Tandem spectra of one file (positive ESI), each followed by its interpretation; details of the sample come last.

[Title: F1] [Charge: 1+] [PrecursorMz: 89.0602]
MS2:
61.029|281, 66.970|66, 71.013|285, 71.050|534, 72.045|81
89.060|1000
Ion formula C4H9O2+; adduct and structure open. Possibly formed in the source. Confidence 0.93. Elutes at 10 s.
Assigned peaks: m/z 61.029 C2H5O2+ (C2H4 lost); m/z 71.050 C4H7O+ (H2O lost); m/z 89.060 C4H9O2+ precursor

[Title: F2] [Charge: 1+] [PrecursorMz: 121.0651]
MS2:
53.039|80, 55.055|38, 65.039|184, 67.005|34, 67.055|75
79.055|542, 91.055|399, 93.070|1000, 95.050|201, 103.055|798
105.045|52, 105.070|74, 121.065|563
Ion formula C8H9O+; adduct and structure open. Confidence 1.00. Elutes at 11 s.
Assigned peaks: m/z 53.039 C4H5+ (C4H4O lost); m/z 65.039 C5H5+ (C3H4O lost); m/z 67.055 C5H7+ (C3H2O lost); m/z 79.055 C6H7+ (C2H2O lost); m/z 91.055 C7H7+ (CH2O lost); m/z 93.070 C7H9+ (CO lost); m/z 95.050 C6H7O+ (C2H2 lost); m/z 103.055 C8H7+ (H2O lost); m/z 121.065 C8H9O+ precursor

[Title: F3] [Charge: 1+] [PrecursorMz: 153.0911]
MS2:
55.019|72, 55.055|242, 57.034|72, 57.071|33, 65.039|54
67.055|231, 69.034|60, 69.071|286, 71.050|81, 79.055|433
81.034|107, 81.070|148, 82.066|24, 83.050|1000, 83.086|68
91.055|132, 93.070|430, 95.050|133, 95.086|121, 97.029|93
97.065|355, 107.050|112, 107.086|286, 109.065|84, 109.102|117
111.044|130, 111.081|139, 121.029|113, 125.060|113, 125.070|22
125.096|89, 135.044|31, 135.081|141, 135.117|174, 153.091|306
Ion formula C9H13O2+; adduct and structure open. Confidence 1.00. Elutes at 12 s.
Assigned peaks: m/z 55.019 C3H3O+ (C6H10O lost); m/z 55.055 C4H7+ (C5H6O2 lost); m/z 57.034 C3H5O+ (C6H8O lost); m/z 65.039 C5H5+ (C4H8O2 lost); m/z 67.055 C5H7+ (C4H6O2 lost); m/z 69.034 C4H5O+ (C5H8O lost); m/z 69.071 C5H9+ (C4H4O2 lost); m/z 71.050 C4H7O+ (C5H6O lost); m/z 79.055 C6H7+ (C3H6O2 lost); m/z 81.034 C5H5O+ (C4H8O lost); m/z 81.070 C6H9+ (C3H4O2 lost); m/z 83.050 C5H7O+ (C4H6O lost); m/z 83.086 C6H11+ (C3H2O2 lost); m/z 91.055 C7H7+ (C2H6O2 lost); m/z 93.070 C7H9+ (C2H4O2 lost); m/z 95.050 C6H7O+ (C3H6O lost); m/z 95.086 C7H11+ (C2H2O2 lost); m/z 97.029 C5H5O2+ (C4H8 lost); m/z 97.065 C6H9O+ (C3H4O lost); m/z 107.050 C7H7O+ (C2H6O lost); m/z 107.086 C8H11+ (CH2O2 lost); m/z 109.065 C7H9O+ (C2H4O lost); m/z 109.102 C8H13+ (CO2 lost); m/z 111.044 C6H7O2+ (C3H6 lost); m/z 111.081 C7H11O+ (C2H2O lost); m/z 125.060 C7H9O2+ (C2H4 lost); m/z 125.096 C8H13O+ (CO lost); m/z 135.081 C9H11O+ (H2O lost); m/z 153.091 C9H13O2+ precursor

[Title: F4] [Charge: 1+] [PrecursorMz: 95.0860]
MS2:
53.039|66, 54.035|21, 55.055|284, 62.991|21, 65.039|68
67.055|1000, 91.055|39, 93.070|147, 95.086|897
Ion formula C7H11+; adduct and structure open. Confidence 1.00. Elutes at 12 s.
Structure candidates for C7H12O [M+H-H2O]+, most likely first: 2E,4Z-Heptadien-1-ol, CCC=CC=CCO: 0.13; something else: 0.87
Assigned peaks: m/z 53.039 C4H5+ (C3H6 lost); m/z 55.055 C4H7+ (C3H4 lost); m/z 65.039 C5H5+ (C2H6 lost); m/z 67.055 C5H7+ (C2H4 lost); m/z 95.086 C7H11+ precursor

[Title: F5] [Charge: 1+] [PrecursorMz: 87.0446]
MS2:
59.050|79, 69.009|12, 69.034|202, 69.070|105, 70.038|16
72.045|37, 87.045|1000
Likely formula C4H6O2 ([M+H]+, ion C4H7O2+). Confidence 0.96. Elutes at 13 s.
Structure candidates for C4H6O2 [M+H]+, most likely first: gamma-Butyrolactone, O=C1CCCO1: 0.06; Cyclopropane carboxylic acid, O=C(O)C1CC1: 0.03; CC(=O)C(C)=O: 0.03; something else: 0.88
Assigned peaks: m/z 59.050 C3H7O+ (CO lost); m/z 69.034 C4H5O+ (H2O lost); m/z 87.045 C4H7O2+ precursor

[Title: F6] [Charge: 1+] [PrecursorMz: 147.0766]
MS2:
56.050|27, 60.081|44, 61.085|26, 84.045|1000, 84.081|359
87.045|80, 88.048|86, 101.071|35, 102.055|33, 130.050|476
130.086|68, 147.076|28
Glutamine, C5H10N2O3, [M+H]+, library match (level 2). SMILES C(CC(=N)O)C(N)C(=O)O. Belongs to Organic acids and derivatives > Carboxylic acids and derivatives. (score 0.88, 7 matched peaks). Elutes at 18 s.
Assigned peaks: m/z 56.050 C3H6N+ (C2H5NO3 lost); m/z 84.045 C4H6NO+ (CH5NO2 lost); m/z 101.071 C4H9N2O+ (CH2O2 lost); m/z 102.055 C4H8NO2+ (CH3NO lost); m/z 130.050 C5H8NO3+ (NH3 lost); m/z 147.076 C5H11N2O3+ precursor

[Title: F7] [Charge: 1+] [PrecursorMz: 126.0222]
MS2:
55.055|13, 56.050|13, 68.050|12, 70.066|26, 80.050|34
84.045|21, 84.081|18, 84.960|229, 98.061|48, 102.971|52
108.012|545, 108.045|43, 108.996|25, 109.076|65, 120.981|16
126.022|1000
C2H7NO3S, seen as [M+H]+; assigned to Taurine, NCCS(=O)(=O)O. Class: Organic sulfonic acids and derivatives. Confidence 0.96. Elutes at 19 s.
Structure candidates for C2H7NO3S [M+H]+, most likely first: Taurine, NCCS(=O)(=O)O: 0.96; something else: 0.04
Assigned peaks: m/z 108.012 C2H6NO2S+ (H2O lost); m/z 108.996 C2H5O3S+ (NH3 lost); m/z 126.022 C2H8NO3S+ precursor

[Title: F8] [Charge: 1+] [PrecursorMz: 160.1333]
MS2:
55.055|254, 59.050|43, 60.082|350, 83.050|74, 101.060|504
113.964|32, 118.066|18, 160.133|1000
Ion formula C8H18NO2+; adduct and structure open. Confidence 1.00. Elutes at 21 s.
Assigned peaks: m/z 55.055 C4H7+; m/z 59.050 C3H7O+; m/z 60.082 C3H10N+; m/z 83.050 C5H7O+ (C3H11NO lost); m/z 101.060 C5H9O2+ (C3H9N lost); m/z 160.133 C8H18NO2+ precursor

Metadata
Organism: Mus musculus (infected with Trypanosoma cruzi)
Acquired on: Q Exactive
Sample metadata: method: polar C18, positive mode, Q Exactive; latitude and longitude as deposited: 35.19 N, 97.44 W; material: blood plasma; health: acute Chagas disease; extract: methanol (100%); treatment: vehicle
Project: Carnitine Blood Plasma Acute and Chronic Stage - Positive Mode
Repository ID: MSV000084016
